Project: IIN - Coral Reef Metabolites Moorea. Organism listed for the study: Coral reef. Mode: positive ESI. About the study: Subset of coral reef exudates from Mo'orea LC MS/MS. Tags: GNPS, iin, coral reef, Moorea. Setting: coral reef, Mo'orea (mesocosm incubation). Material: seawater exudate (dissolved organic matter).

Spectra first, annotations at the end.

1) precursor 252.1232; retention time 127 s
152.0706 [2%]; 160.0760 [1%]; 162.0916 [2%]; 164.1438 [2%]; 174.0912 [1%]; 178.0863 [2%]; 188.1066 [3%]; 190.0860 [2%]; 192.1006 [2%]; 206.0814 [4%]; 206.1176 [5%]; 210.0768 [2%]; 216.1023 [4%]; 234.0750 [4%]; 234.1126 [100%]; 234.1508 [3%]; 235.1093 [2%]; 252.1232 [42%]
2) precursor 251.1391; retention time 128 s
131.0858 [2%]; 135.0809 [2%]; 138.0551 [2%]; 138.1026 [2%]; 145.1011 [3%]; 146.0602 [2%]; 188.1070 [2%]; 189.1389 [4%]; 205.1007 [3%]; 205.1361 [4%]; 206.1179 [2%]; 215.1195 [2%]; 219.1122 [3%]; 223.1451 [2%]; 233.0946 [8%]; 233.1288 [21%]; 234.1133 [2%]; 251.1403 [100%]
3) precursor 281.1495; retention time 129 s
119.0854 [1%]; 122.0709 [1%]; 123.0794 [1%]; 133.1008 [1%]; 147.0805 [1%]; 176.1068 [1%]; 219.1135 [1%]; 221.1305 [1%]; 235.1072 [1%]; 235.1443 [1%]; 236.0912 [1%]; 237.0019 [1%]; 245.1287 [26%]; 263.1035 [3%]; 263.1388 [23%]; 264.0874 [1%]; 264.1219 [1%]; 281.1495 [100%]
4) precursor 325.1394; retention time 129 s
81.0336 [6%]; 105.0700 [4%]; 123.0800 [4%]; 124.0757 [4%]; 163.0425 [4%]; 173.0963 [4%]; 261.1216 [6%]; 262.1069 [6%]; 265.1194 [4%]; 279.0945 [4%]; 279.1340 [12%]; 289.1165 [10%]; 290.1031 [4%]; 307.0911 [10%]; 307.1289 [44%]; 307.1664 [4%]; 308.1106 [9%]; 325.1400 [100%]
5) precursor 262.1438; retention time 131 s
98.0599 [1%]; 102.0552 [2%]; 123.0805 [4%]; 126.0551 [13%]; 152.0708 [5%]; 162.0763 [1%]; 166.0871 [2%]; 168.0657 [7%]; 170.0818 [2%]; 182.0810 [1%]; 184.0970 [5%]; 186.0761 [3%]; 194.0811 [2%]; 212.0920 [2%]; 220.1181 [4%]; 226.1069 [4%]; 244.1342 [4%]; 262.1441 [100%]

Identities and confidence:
1 (252.1232): C13H18NO4+; most likely C13H17NO4 as [M+H]+. No structure assigned.
Annotated peaks: 252.1232 precursor; 234.1126 C13H16NO3+ (H2O lost); 216.1023 C13H14NO2+ (2 H2O lost); 206.1176 C12H16NO2+ (CH2O2 lost)
2 (251.1391): Ion formula C13H19N2O3+; adduct and structure open.
Annotated peaks: 251.1403 precursor; 234.1133 C13H16NO3+ (NH3 lost); 233.1288 C13H17N2O2+ (H2O lost); 223.1451 C12H19N2O2+ (CO lost); 219.1122 C12H15N2O2+ (CH4O lost); 206.1179 C12H16NO2+ (CH3NO lost); 189.1389 C12H17N2+ (CH2O3 lost); 188.1070 C12H14NO+ (CH5NO2 lost); 146.0602 C9H8NO+; 145.1011 C11H13+; 138.0551 C7H8NO2+; 135.0809 C9H11O+; 131.0858 C10H11+
3 (281.1495): Ion formula C14H21N2O4+; adduct and structure open.
Ranked candidates for C14H20N2O4 [M+H]+: NCCCC(NC(Cc1ccccc1)C(=O)O)C(=O)O: 0.14; 2,5-bis(propylamino)terephthalic acid, CCCNc1cc(C(=O)O)c(NCCC)cc1C(=O)O: 0.09; none of these: 0.77
Annotated peaks: 281.1495 precursor; 263.1388 C14H19N2O3+ (H2O lost); 245.1287 C14H17N2O2+ (2 H2O lost); 235.1072 C12H15N2O3+ (C2H6O lost)
4 (325.1394): C15H21N2O6+; most likely C15H20N2O6 as [M+H]+. No structure assigned. (p = 0.74).
Annotated peaks: 325.1400 precursor; 307.1289 C15H19N2O5+ (H2O lost); 290.1031 C15H16NO5+ (H2O + NH3 lost); 279.1340 C14H19N2O4+ (CH2O2 lost); 265.1194 C13H17N2O4+ (C2H4O2 lost); 262.1069 C14H16NO4+ (CH5NO2 lost); 173.0963 C12H13O+; 124.0757 C7H10NO+; 123.0800 C8H11O+; 105.0700 C8H9+; 81.0336 C5H5O+
5 (262.1438): Ion formula C15H20NO3+; adduct and structure open. (p = 0.99).
Annotated peaks: 262.1441 precursor; 244.1342 C15H18NO2+ (H2O lost); 194.0811 C10H12NO3+ (C5H8 lost); 184.0970 C9H14NO3+ (C6H6 lost); 182.0810 C9H12NO3+ (C6H8 lost); 170.0818 C8H12NO3+ (C7H8 lost); 168.0657 C8H10NO3+ (C7H10 lost); 166.0871 C9H12NO2+ (C6H8O lost); 152.0708 C8H10NO2+; 126.0551 C6H8NO2+; 123.0805 C8H11O+; 102.0552 C4H8NO2+; 98.0599 C5H8NO+
